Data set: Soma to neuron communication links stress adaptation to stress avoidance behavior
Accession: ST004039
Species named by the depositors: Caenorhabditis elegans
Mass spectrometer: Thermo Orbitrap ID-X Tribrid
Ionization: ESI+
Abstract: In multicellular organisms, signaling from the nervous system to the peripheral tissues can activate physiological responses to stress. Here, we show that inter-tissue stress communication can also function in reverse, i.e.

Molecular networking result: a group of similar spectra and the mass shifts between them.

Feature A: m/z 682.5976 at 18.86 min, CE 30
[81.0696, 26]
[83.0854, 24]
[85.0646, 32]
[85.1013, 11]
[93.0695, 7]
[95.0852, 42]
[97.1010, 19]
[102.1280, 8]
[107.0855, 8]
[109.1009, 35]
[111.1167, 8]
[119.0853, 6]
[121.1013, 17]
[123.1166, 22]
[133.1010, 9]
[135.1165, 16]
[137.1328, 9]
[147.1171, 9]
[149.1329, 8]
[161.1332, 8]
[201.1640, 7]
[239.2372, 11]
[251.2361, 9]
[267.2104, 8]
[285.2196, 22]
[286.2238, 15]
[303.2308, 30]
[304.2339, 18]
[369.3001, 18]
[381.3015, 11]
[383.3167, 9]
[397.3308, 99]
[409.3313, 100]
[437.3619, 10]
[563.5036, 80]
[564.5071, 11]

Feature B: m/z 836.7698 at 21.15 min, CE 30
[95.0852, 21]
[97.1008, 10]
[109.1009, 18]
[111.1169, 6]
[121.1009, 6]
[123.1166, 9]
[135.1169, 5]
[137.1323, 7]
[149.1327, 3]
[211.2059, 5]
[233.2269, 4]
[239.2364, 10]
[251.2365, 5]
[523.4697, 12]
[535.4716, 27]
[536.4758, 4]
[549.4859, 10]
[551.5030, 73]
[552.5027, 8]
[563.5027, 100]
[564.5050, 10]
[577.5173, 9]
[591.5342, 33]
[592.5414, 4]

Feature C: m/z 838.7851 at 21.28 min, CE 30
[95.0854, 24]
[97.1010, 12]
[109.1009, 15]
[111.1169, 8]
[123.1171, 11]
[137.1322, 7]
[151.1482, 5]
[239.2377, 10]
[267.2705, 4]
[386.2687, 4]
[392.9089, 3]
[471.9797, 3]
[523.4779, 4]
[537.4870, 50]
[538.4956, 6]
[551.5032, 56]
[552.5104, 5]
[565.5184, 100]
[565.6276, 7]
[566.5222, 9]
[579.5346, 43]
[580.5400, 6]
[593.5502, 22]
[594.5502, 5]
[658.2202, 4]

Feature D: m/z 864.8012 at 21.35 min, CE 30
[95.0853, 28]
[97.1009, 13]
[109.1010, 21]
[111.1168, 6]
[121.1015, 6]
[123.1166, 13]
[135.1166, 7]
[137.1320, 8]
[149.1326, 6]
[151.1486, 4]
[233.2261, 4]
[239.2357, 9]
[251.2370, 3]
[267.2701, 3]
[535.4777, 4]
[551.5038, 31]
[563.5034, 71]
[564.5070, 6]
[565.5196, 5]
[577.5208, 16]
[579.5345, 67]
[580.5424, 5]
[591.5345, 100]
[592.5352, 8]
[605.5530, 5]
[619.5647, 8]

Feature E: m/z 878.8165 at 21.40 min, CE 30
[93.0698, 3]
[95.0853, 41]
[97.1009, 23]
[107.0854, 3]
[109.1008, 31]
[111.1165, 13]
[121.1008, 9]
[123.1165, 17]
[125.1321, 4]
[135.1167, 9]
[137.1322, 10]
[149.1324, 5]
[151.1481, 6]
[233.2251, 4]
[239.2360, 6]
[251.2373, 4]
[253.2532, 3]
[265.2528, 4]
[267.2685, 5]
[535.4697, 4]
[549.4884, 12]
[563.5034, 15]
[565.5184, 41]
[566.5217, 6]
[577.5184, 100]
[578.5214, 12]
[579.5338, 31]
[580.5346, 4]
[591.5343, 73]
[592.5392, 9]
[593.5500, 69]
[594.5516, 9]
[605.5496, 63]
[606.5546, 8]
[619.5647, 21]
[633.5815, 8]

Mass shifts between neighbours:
D - B: 28.0313 (+C2H4)
E - B: 42.0467 (+C3H6)
C - B: 2.0152 (+H2)
D - A: 182.2036 (+C13H26)

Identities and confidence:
B: [M+NH4]+ of TG 49:1, C52H98O6 (rule-based lipid annotation). Only the total of carbons and double bonds is known.
D: [M+NH4]+ of TG 51:1, C54H102O6 (rule-based lipid annotation).
E: triacylglycerol; TG 52:1; C55H104O6; [M+NH4]+.
C: Level 3: TG 49:0 | C52H100O6 | [M+NH4]+.
A: Composition C41H80NO6+; not identified further. Likely class: Glycerolipids.
